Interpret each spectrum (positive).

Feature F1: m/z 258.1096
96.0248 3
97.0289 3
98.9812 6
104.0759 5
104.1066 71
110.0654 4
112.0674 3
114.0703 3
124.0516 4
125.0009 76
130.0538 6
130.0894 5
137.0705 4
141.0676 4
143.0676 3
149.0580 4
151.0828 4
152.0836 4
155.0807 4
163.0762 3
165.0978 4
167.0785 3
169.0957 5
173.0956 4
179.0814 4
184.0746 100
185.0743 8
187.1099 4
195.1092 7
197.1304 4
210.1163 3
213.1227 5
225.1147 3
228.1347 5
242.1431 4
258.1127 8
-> Peaks explained: 125.0009 C2H6O4P+, 104.1066 C5H14NO+. The ion is C8H21NO6P+. Class: Glycerophospholipids. tR 0.3 min.

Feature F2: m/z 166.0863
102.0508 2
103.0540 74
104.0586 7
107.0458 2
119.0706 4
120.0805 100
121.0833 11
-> Fragments: 120.0805 C8H10N+, 103.0540 C8H7+. Phenylalanine, NC(Cc1ccccc1)C(=O)O; C9H11NO2, [M+H]+. No standard was run. Class: Carboxylic acids and derivatives. tR 0.4 min.
Ranked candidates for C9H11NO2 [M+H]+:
- Phenylalanine, NC(Cc1ccccc1)C(=O)O 0.92
- something else 0.08

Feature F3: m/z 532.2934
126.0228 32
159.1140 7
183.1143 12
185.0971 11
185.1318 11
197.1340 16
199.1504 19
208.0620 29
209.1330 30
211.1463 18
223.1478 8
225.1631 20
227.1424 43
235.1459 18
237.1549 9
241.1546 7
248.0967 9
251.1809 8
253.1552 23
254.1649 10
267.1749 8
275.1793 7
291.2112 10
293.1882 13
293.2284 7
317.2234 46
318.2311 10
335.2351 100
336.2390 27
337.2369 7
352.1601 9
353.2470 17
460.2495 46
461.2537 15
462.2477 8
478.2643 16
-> Main product ions: 460.2495 C26H38NO4S+, 335.2351 C24H31O+, 317.2234 C24H29+, 227.1424 C16H19O+, 209.1330 C16H17+, 126.0228 C2H8NO3S+. Ion C26H46NO8S+, likely [M+H]+ of C26H45NO8S; structure open. Class: Steroids and steroid derivatives. tR 3.6 min.
Ranked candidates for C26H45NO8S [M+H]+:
- CC(CCC(=O)NCCS(=O)(=O)O)C1CCC2(O)C3C(O)CC4CC(O)CC(O)C4(C)C3CCC12C 0.04
- CC(CCC(=O)NCCS(=O)(=O)O)C1CCC2C3C(O)C(O)C4CC(O)CCC4(C)C3CC(O)C12C (in silico) 0.03
- CC(CCC(=O)NCCS(=O)(=O)O)C1CCC2C3C(O)CC4CC(O)CC(O)C4(C)C3CC(O)C12C (in silico) 0.03
- something else 0.90

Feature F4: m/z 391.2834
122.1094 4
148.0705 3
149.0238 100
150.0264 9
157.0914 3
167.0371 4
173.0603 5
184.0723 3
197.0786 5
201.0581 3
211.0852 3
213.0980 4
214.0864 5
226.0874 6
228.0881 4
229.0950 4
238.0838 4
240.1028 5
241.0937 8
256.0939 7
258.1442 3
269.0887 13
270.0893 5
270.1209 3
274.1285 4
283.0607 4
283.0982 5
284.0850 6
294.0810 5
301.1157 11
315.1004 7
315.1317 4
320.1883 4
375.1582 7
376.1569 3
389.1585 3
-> Peaks explained: 173.0603 C11H9O2+, 149.0238 C8H5O3+. Ion C24H39O4+, likely [M+H]+ of C24H38O4; structure open. Class: Benzene and substituted derivatives. tR 3.6 min.

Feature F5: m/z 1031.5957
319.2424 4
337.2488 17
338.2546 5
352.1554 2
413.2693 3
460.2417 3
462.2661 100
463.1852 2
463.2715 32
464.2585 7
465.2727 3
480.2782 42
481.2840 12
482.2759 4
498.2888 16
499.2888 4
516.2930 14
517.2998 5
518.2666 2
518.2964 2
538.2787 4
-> The ion is C52H91N2O14S2+. Class: Steroids and steroid derivatives. tR 3.8 min.
Ranked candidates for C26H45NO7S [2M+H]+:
- Taurocholic acid, CC(CCC(=O)NCCS(=O)(=O)O)C1CCC2C3C(O)CC4CC(O)CCC4(C)C3CC(O)C12C 0.30
- CC1CC(O)CC2CC(O)C3C(CC(O)C4(C)C(C(C)CCC(=O)NCCS(=O)(=O)O)CCC34)C12 0.03
- something else 0.67

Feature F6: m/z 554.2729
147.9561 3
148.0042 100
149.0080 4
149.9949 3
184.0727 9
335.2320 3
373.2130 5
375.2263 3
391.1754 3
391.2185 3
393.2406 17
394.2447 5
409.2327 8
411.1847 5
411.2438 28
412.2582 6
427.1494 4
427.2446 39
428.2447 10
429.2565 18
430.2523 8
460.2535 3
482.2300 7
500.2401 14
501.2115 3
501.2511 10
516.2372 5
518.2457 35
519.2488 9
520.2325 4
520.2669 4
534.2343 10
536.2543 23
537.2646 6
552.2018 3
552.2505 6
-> Ion C26H45NNaO8S+, likely [M+Na]+ of C26H45NO8S; structure open. Class: Steroids and steroid derivatives. tR 3.9 min.
Ranked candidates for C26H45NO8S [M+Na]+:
- CC(CCC(=O)NCCS(=O)(=O)O)C1CCC2C3C(O)C(O)C4CC(O)CCC4(C)C3CC(O)C12C (in silico) 0.05
- CC(CCC(=O)NCCS(=O)(=O)O)C1CCC2C3C(O)CC4C(O)C(O)CCC4(C)C3CC(O)C12C 0.05
- CC(CCC(=O)NCCS(=O)(=O)O)C1CCC2(O)C3C(O)CC4CC(O)CC(O)C4(C)C3CCC12C 0.04
- CC(CCC(=O)NCCS(=O)(=O)O)C1C(O)CC2C3C(O)CC4CC(O)CCC4(C)C3CC(O)C21C (in silico) 0.04
- something else 0.82

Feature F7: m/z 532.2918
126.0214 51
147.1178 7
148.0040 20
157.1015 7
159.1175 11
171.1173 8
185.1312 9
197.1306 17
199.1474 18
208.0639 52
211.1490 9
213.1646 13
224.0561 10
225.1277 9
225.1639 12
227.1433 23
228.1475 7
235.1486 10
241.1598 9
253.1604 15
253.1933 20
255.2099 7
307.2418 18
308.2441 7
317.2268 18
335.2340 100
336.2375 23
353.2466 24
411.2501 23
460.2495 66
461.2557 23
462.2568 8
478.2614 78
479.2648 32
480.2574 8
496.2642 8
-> Fragments: 478.2614 C26H40NO5S+, 460.2495 C26H38NO4S+, 353.2466 C24H33O2+, 335.2340 C24H31O+, 208.0639 C7H14NO4S+, 126.0214 C2H8NO3S+. The ion is C26H46NO8S+. Class: Steroids and steroid derivatives. tR 4.0 min.

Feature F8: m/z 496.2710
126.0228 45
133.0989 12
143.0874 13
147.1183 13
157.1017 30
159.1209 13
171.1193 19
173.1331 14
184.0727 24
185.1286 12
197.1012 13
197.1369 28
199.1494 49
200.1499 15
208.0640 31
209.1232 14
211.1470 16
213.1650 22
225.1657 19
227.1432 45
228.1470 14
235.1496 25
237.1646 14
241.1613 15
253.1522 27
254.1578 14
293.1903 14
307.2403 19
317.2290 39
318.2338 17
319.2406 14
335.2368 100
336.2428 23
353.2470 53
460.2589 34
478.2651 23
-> Fragments: 353.2470 C24H33O2+, 335.2368 C24H31O+. The ion is C26H42NO6S+. Class: Steroids and steroid derivatives. tR 4.0 min.

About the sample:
Source given for the study: animalia
Instrument: maXis
Preparation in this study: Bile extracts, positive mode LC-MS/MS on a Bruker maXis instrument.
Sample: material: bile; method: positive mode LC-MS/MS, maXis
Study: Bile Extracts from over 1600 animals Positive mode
Tags: Bile Acids, Animals, Bile Salts
